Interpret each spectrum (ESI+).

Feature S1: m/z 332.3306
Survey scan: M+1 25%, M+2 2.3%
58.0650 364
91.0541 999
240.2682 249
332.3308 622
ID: [M]+ of C23H42N: Benzyl-dimethyl-tetradecylammonium, CCCCCCCCCCCCCC[N+](C)(C)Cc1ccccc1, or an isomer much like it. Estimated probability 0.97. Observed at 4.8 min. Collision energy 50.
Assigned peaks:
  m/z 332.3308 precursor
  m/z 240.2682 C16H34N+
  m/z 91.0541 C7H7+
  m/z 58.0650 C3H8N+
Candidates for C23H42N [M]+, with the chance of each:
  Benzyl-dimethyl-tetradecylammonium, CCCCCCCCCCCCCC[N+](C)(C)Cc1ccccc1, p=0.97
  not listed, p=0.03

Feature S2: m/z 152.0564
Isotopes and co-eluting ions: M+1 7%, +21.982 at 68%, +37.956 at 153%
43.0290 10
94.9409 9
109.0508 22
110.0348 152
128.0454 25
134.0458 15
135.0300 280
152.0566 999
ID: [M+H]+, C5H5N5O, Nc1nc(O)c2[nH]cnc2n1, guanine [level 2]. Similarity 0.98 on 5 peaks. Observed at 4.8 min. Collision energy 50.
Assigned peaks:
  m/z 152.0566 precursor
  m/z 135.0300 C5H3N4O+
  m/z 134.0458 C5H4N5+
  m/z 110.0348 C4H4N3O+
  m/z 109.0508 C4H5N4+

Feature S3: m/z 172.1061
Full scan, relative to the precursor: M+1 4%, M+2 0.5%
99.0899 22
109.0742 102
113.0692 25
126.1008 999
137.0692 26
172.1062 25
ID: Not annotated. Observed at 4.8 min. Collision energy 50.

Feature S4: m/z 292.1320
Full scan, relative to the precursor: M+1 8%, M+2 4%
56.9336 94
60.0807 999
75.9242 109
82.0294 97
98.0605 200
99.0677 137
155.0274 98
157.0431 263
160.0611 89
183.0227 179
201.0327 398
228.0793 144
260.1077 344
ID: No confident match or formula. Observed at 4.8 min. Collision energy 50.

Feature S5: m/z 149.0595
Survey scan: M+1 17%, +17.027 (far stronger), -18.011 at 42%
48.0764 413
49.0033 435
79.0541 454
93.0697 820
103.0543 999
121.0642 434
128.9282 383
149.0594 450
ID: Composition C9H9O2+; not identified further. Estimated probability 1.00. Observed at 4.8 min. Collision energy 50.
Assigned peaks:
  m/z 149.0594 precursor
  m/z 121.0642 C8H9O+
  m/z 103.0543 C8H7+
  m/z 93.0697 C7H9+
  m/z 79.0541 C6H7+

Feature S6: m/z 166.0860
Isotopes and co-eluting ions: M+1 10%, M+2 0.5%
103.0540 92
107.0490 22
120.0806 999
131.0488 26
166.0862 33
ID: Putatively Phenylalanine (C9H11NO2, [M+H]+): NC(Cc1ccccc1)C(=O)O. Observed at 4.8 min. Collision energy 50.
Assigned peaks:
  m/z 166.0862 precursor
  m/z 131.0488 C9H7O+
  m/z 120.0806 C8H10N+
  m/z 107.0490 C7H7O+
  m/z 103.0540 C8H7+

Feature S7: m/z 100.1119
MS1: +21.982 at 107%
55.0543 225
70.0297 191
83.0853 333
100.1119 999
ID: Composition C6H14N+; not identified further. Estimated probability 1.00. Observed at 4.8 min. Collision energy 50.
Assigned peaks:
  m/z 100.1119 precursor
  m/z 83.0853 C6H11+
  m/z 55.0543 C4H7+

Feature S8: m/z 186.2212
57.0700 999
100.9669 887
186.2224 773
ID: Composition C12H28N+; not identified further. Class: Organonitrogen compounds. Estimated probability 1.00. Observed at 4.8 min. Collision energy 50.
Assigned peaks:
  m/z 186.2224 precursor
  m/z 57.0700 C4H9+

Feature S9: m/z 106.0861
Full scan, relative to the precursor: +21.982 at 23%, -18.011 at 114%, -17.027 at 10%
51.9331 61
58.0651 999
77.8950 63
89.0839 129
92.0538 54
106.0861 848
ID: Composition C4H12NO2+; not identified further. Estimated probability 1.00. Observed at 4.8 min. Collision energy 50.
Assigned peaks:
  m/z 106.0861 precursor
  m/z 58.0651 C3H8N+

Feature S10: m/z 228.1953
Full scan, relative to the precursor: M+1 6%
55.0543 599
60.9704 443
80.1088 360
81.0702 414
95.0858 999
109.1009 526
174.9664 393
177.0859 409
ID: Composition C13H26NO2+; not identified further. Estimated probability 1.00. Observed at 4.8 min. Collision energy 50.
Assigned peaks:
  m/z 109.1009 C8H13+
  m/z 95.0858 C7H11+
  m/z 81.0702 C6H9+
  m/z 55.0543 C4H7+
Candidates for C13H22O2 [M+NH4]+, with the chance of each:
  Neryl propionate, CCC(=O)OCC=C(C)CCC=C(C)C, p=0.33
  not listed, p=0.67

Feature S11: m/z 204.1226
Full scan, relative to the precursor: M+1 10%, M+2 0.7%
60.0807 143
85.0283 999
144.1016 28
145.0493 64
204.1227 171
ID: Composition C9H18NO4+; not identified further. Estimated probability 1.00. Observed at 4.8 min. Collision energy 50.
Assigned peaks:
  m/z 204.1227 precursor
  m/z 145.0493 C6H9O4+
  m/z 85.0283 C4H5O2+
  m/z 60.0807 C3H10N+

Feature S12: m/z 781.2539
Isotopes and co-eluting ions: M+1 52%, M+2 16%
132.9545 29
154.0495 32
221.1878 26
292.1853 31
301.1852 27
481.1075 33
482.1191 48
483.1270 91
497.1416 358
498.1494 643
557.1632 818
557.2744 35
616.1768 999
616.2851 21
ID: Unassigned. Observed at 4.8 min. Collision energy 50.

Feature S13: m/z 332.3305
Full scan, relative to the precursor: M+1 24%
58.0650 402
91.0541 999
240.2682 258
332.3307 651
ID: [M]+ of C23H42N: Benzyl-dimethyl-tetradecylammonium, CCCCCCCCCCCCCC[N+](C)(C)Cc1ccccc1, or an isomer much like it. Class: Benzene and substituted derivatives. Estimated probability 0.97. Observed at 4.8 min. Collision energy 50.
Assigned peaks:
  m/z 332.3307 precursor
  m/z 240.2682 C16H34N+
  m/z 91.0541 C7H7+
  m/z 58.0650 C3H8N+
Candidates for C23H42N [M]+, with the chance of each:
  Benzyl-dimethyl-tetradecylammonium, CCCCCCCCCCCCCC[N+](C)(C)Cc1ccccc1, p=0.97
  not listed, p=0.03

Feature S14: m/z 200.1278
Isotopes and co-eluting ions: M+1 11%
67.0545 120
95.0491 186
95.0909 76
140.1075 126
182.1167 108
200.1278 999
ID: Composition C10H18NO3+; not identified further. Estimated probability 0.99. Observed at 4.8 min. Collision energy 50.
Assigned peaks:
  m/z 200.1278 precursor
  m/z 182.1167 C10H16NO2+
  m/z 140.1075 C8H14NO+
  m/z 95.0491 C6H7O+
  m/z 67.0545 C5H7+

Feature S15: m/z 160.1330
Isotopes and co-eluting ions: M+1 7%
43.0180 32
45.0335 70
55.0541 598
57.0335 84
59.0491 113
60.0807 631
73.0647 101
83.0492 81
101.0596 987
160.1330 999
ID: Composition C8H18NO2+; not identified further. Estimated probability 1.00. Observed at 4.8 min. Collision energy 50.
Assigned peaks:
  m/z 160.1330 precursor
  m/z 101.0596 C5H9O2+
  m/z 83.0492 C5H7O+
  m/z 73.0647 C4H9O+
  m/z 60.0807 C3H10N+
  m/z 59.0491 C3H7O+
  m/z 57.0335 C3H5O+
  m/z 55.0541 C4H7+
  m/z 45.0335 C2H5O+

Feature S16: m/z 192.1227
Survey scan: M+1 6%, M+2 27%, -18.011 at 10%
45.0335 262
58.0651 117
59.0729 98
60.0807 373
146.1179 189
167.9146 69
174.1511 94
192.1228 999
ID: Composition C8H18NO4+; not identified further. Estimated probability 1.00. Observed at 4.8 min. Collision energy 50.
Assigned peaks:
  m/z 192.1228 precursor
  m/z 146.1179 C7H16NO2+
  m/z 60.0807 C3H10N+
  m/z 58.0651 C3H8N+
  m/z 45.0335 C2H5O+

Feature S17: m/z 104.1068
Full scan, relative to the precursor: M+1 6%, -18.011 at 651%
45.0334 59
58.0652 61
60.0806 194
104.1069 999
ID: Best structure, with high confidence: Choline, C[N+](C)(C)CCO (C5H14NO, [M]+). Estimated probability 0.95. Observed at 4.8 min. Collision energy 50.
Assigned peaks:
  m/z 104.1069 precursor
  m/z 60.0806 C3H10N+ protonated trimethylamine
  m/z 58.0652 C3H8N+ dimethyliminium
  m/z 45.0334 C2H5O+
Candidates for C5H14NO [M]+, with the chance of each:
  Choline, C[N+](C)(C)CCO, p=0.95
  not listed, p=0.05

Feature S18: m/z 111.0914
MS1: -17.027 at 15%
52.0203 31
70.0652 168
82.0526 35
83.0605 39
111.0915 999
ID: Composition C6H11N2+; not identified further. Estimated probability 1.00. Observed at 4.8 min. Collision energy 50.
Assigned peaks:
  m/z 111.0915 precursor
  m/z 83.0605 C4H7N2+
  m/z 70.0652 C4H8N+

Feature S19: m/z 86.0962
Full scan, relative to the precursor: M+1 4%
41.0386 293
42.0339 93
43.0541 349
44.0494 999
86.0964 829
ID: Composition C5H12N+; not identified further. Possibly formed in the source. Estimated probability 1.00. Observed at 4.8 min. Collision energy 50.
Assigned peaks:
  m/z 86.0964 precursor
  m/z 44.0494 C2H6N+
  m/z 43.0541 C3H7+
  m/z 42.0339 C2H4N+
  m/z 41.0386 C3H5+

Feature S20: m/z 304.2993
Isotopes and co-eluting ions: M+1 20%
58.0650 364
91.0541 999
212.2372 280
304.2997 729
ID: Composition C21H38N+; not identified further. Estimated probability 1.00. Observed at 4.8 min. Collision energy 50.
Assigned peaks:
  m/z 304.2997 precursor
  m/z 212.2372 C14H30N+
  m/z 91.0541 C7H7+
  m/z 58.0650 C3H8N+

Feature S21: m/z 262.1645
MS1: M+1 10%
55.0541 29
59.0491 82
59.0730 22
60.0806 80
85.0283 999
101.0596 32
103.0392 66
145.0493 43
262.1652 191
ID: Fragments are those of a acylcarnitine. Mass fits CAR 5:0;O, C12H23NO5, as [M+H]+. Observed at 4.8 min. Collision energy 50.
Assigned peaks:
  m/z 262.1652 precursor
  m/z 145.0493 C6H9O4+
  m/z 103.0392 C4H7O3+
  m/z 85.0283 C4H5O2+
  m/z 60.0806 C3H10N+
  m/z 59.0491 C3H7O+

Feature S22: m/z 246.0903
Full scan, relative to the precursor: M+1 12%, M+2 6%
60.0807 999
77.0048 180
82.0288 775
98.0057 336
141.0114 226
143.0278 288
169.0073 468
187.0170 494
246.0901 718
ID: Composition C9H16N3O3S+; not identified further. Estimated probability 0.99. Observed at 4.8 min. Collision energy 50.
Assigned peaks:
  m/z 246.0901 precursor
  m/z 187.0170 C6H7N2O3S+
  m/z 169.0073 C6H5N2O2S+
  m/z 143.0278 C5H7N2OS+
  m/z 141.0114 C5H5N2OS+
  m/z 98.0057 C4H4NS+
  m/z 82.0288 C4H4NO+
  m/z 77.0048 C2H5OS+
  m/z 60.0807 C3H10N+
Candidates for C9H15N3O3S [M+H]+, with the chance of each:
  C[N+](C)(C)C(CC1NC(=S)NC1=O)C(=O)[O-] (in silico), p=0.08
  C[N+](C)(C)C(C(=O)[O-])C(O)c1c[nH]c(=S)[nH]1, p=0.06
  not listed, p=0.86

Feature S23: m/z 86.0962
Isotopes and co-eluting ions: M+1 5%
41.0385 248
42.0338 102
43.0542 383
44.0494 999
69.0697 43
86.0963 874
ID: Composition C5H12N+; not identified further. Possibly formed in the source. Estimated probability 1.00. Observed at 4.8 min. Collision energy 50.
Assigned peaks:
  m/z 86.0963 precursor
  m/z 69.0697 C5H9+
  m/z 44.0494 C2H6N+
  m/z 43.0542 C3H7+
  m/z 42.0338 C2H4N+
  m/z 41.0385 C3H5+

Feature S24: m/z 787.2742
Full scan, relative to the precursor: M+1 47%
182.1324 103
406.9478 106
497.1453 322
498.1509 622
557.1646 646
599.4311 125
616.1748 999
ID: Not annotated. Observed at 4.8 min. Collision energy 50.

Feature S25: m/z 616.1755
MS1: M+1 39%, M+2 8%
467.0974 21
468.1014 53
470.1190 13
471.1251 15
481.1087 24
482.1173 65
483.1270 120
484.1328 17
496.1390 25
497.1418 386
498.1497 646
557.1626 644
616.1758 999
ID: Not annotated. Observed at 4.8 min. Collision energy 50.

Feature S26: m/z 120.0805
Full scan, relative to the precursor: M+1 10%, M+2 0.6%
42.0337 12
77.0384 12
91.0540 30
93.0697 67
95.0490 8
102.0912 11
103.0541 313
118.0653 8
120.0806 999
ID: Composition C8H10N+; not identified further. Possibly formed in the source. Estimated probability 1.00. Observed at 4.8 min. Collision energy 50.
Assigned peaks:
  m/z 120.0806 precursor
  m/z 103.0541 C8H7+
  m/z 93.0697 C7H9+
  m/z 91.0540 C7H7+

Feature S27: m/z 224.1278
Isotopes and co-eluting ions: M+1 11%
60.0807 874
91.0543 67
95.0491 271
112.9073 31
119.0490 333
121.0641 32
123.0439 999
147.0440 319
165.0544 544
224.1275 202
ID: Composition C12H18NO3+; not identified further. Estimated probability 1.00. Observed at 4.8 min. Collision energy 50.
Assigned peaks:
  m/z 224.1275 precursor
  m/z 165.0544 C9H9O3+
  m/z 147.0440 C9H7O2+
  m/z 123.0439 C7H7O2+
  m/z 119.0490 C8H7O+
  m/z 95.0491 C6H7O+
  m/z 91.0543 C7H7+
  m/z 60.0807 C3H10N+

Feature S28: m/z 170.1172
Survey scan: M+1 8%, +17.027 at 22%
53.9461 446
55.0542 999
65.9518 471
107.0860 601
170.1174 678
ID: Composition C9H16NO2+; not identified further. Estimated probability 0.97. Observed at 4.8 min. Collision energy 50.
Assigned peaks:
  m/z 170.1174 precursor
  m/z 107.0860 C8H11+
  m/z 55.0542 C4H7+

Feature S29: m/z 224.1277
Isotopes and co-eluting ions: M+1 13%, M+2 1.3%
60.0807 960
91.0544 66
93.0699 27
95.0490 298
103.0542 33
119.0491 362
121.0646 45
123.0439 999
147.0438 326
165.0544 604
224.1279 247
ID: Composition C12H18NO3+; not identified further. Estimated probability 1.00. Observed at 4.8 min. Collision energy 50.
Assigned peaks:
  m/z 224.1279 precursor
  m/z 165.0544 C9H9O3+
  m/z 147.0438 C9H7O2+
  m/z 123.0439 C7H7O2+
  m/z 121.0646 C8H9O+
  m/z 119.0491 C8H7O+
  m/z 95.0490 C6H7O+
  m/z 91.0544 C7H7+
  m/z 60.0807 C3H10N+

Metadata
MS platform: Thermo Orbitrap Exploris 240
Sample: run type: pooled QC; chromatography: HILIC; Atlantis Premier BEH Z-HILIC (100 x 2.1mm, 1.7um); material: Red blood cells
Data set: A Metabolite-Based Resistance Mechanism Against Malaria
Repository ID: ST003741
